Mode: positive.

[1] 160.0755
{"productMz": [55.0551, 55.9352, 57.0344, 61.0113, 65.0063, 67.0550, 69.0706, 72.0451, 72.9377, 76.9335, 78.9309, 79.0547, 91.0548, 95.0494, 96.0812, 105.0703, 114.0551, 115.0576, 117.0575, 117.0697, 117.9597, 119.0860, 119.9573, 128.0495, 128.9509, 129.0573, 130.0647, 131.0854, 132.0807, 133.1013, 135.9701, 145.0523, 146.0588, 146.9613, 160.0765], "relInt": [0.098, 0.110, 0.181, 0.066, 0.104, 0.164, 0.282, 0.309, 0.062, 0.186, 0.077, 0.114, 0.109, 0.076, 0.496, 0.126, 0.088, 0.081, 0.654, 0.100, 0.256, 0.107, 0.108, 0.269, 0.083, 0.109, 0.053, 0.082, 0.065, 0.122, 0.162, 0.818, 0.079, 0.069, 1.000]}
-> Likely formula C10H9NO ([M+H]+, ion C10H10NO+). Eluted at 480 s.
Peaks:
  m/z 55.0551 C4H7+
  m/z 57.0344 C3H5O+
  m/z 67.0550 C5H7+ loss of C5H3NO
  m/z 72.0451 C3H6NO+ loss of C7H4
  m/z 79.0547 C6H7+ loss of C4H3NO
  m/z 91.0548 C7H7+ loss of C3H3NO
  m/z 95.0494 C6H7O+ loss of C4H3N
  m/z 105.0703 C8H9+ loss of C2HNO
  m/z 117.0575 C8H7N+•
  m/z 117.0697 C9H9+ loss of HNCO
  m/z 128.0495 C9H6N+ loss of CH4O
  m/z 129.0573 C9H7N+•
  m/z 130.0647 C9H8N+ loss of CH2O
  m/z 132.0807 C9H10N+ loss of CO
  m/z 145.0523 C9H7NO+•
  m/z 160.0765 C10H10NO+ (precursor)
Possible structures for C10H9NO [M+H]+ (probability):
  6-methoxyquinoline, COc1ccc2ncccc2c1 (0.25)
  1-methyl-2-quinolinone, Cn1c(=O)ccc2ccccc21 (0.13)
  2-methoxyquinoline, COc1ccc2ccccc2n1 (0.03)
  other (0.59)

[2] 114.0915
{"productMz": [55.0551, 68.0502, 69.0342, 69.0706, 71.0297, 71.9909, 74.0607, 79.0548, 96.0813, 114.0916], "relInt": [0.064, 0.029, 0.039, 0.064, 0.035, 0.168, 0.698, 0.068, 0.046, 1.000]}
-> Ion formula C6H12NO+; adduct and structure open. Eluted at 480 s.
Peaks:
  m/z 55.0551 C4H7+ loss of C2H5NO
  m/z 68.0502 C4H6N+ loss of C2H6O
  m/z 69.0342 C4H5O+ loss of C2H7N
  m/z 69.0706 C5H9+ loss of CH3NO
  m/z 74.0607 C3H8NO+ loss of C3H4
  m/z 79.0548 C6H7+ loss of H2O + NH3
  m/z 96.0813 C6H10N+ loss of H2O
  m/z 114.0916 C6H12NO+ (precursor)

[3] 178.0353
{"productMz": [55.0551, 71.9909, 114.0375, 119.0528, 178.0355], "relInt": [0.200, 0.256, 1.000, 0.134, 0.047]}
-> Level 2: sulforaphane | C6H11NOS2 | [M+H]+ | C[S+]([O-])CCCCN=C=S. Eluted at 482 s.
Peaks:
  m/z 55.0551 C4H7+
  m/z 71.9909 C2H2NS+
  m/z 114.0375 C5H8NS+ (*CCCCN=C=S)
  m/z 119.0528 C5H11OS+ (*CCCC[S+](C)[O-])
  m/z 178.0355 C6H12NOS2+ (precursor)

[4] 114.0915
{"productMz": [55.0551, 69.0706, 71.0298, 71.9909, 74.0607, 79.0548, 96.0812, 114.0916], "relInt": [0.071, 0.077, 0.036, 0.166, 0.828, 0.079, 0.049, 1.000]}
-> Ion formula C6H12NO+; adduct and structure open. Eluted at 492 s.
Peaks:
  m/z 55.0551 C4H7+ loss of C2H5NO
  m/z 69.0706 C5H9+ loss of CH3NO
  m/z 74.0607 C3H8NO+ loss of C3H4
  m/z 79.0548 C6H7+ loss of H2O + NH3
  m/z 96.0812 C6H10N+ loss of H2O
  m/z 114.0916 C6H12NO+ (precursor)

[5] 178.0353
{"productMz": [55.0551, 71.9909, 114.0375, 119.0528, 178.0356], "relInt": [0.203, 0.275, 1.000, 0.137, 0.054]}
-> Level 2: sulforaphane | C6H11NOS2 | [M+H]+ | C[S+]([O-])CCCCN=C=S. Class: Sulfoxides. Eluted at 497 s.
Peaks:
  m/z 55.0551 C4H7+
  m/z 71.9909 C2H2NS+
  m/z 114.0375 C5H8NS+ (*CCCCN=C=S)
  m/z 119.0528 C5H11OS+ (*CCCC[S+](C)[O-])
  m/z 178.0356 C6H12NOS2+ (precursor)

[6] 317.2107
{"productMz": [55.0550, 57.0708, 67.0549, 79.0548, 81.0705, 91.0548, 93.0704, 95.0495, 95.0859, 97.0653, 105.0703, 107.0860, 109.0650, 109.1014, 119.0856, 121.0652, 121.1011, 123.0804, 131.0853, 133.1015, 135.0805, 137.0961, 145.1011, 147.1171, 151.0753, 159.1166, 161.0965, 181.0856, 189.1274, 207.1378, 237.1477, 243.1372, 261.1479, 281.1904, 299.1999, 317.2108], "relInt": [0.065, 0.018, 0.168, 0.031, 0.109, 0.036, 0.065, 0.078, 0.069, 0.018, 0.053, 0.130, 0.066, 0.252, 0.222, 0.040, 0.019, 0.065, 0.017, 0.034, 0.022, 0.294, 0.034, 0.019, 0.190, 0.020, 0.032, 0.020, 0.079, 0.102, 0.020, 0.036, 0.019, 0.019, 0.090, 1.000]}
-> Likely formula C20H28O3 ([M+H]+, ion C20H29O3+). Eluted at 501 s.
Peaks:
  m/z 55.0550 C4H7+
  m/z 57.0708 C4H9+
  m/z 67.0549 C5H7+
  m/z 79.0548 C6H7+
  m/z 81.0705 C6H9+
  m/z 91.0548 C7H7+
  m/z 93.0704 C7H9+
  m/z 95.0495 C6H7O+
  m/z 95.0859 C7H11+
  m/z 97.0653 C6H9O+
  m/z 105.0703 C8H9+
  m/z 107.0860 C8H11+
  m/z 109.0650 C7H9O+
  m/z 109.1014 C8H13+
  m/z 119.0856 C9H11+
  m/z 121.0652 C8H9O+
  m/z 121.1011 C9H13+
  m/z 123.0804 C8H11O+
  m/z 131.0853 C10H11+
  m/z 133.1015 C10H13+
  m/z 135.0805 C9H11O+
  m/z 137.0961 C9H13O+
  m/z 145.1011 C11H13+
  m/z 147.1171 C11H15+
  m/z 151.0753 C9H11O2+
  m/z 159.1166 C12H15+
  m/z 161.0965 C11H13O+
  m/z 181.0856 C10H13O3+
  m/z 189.1274 C13H17O+
  m/z 207.1378 C13H19O2+
  m/z 281.1904 C20H25O+ loss of 2 H2O
  m/z 317.2108 C20H29O3+ (precursor)
Possible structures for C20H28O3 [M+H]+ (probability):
  hydroxyretinoate, CC(C=CC1=C(C)C(O)CCC1(C)C)=CC=CC(C)=CC(=O)O (0.18)
  CC(C=CC1=C(C)C(=O)C(O)CC1(C)C)=CC=CC(C)=CCO (0.07)
  CC(C=CC=C(C)C=CC(=O)C1(C)CC(O)CC1(C)C)=CC=O (0.05)
  CC(C=CC=C(C)C=CC12OC1(C)CC(O)CC2(C)C)=CC=O (in silico) (0.03)
  other (0.67)

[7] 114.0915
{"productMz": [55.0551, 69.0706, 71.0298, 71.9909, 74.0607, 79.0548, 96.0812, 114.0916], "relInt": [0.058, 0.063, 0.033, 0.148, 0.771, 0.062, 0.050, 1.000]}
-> Ion formula C6H12NO+; adduct and structure open. Eluted at 505 s.
Peaks:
  m/z 55.0551 C4H7+ loss of C2H5NO
  m/z 69.0706 C5H9+ loss of CH3NO
  m/z 74.0607 C3H8NO+ loss of C3H4
  m/z 79.0548 C6H7+ loss of H2O + NH3
  m/z 96.0812 C6H10N+ loss of H2O
  m/z 114.0916 C6H12NO+ (precursor)

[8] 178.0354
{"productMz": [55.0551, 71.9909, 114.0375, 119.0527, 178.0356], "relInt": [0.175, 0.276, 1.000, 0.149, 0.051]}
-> Putatively sulforaphane (C6H11NOS2, [M+H]+): C[S+]([O-])CCCCN=C=S. Eluted at 509 s.
Peaks:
  m/z 55.0551 C4H7+
  m/z 71.9909 C2H2NS+
  m/z 114.0375 C5H8NS+ (*CCCCN=C=S)
  m/z 119.0527 C5H11OS+ (*CCCC[S+](C)[O-])
  m/z 178.0356 C6H12NOS2+ (precursor)

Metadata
Study design: Arabidopsis Col-0 plants were locally inoculated with avirulent or virulent Pseudomonas syringae, or MgCl2 as control, to induce systemic acquired resistance. Metabolomics of local infected leaves and uninfected distal leaves was compared.
Run type: pooled QC
Dataset: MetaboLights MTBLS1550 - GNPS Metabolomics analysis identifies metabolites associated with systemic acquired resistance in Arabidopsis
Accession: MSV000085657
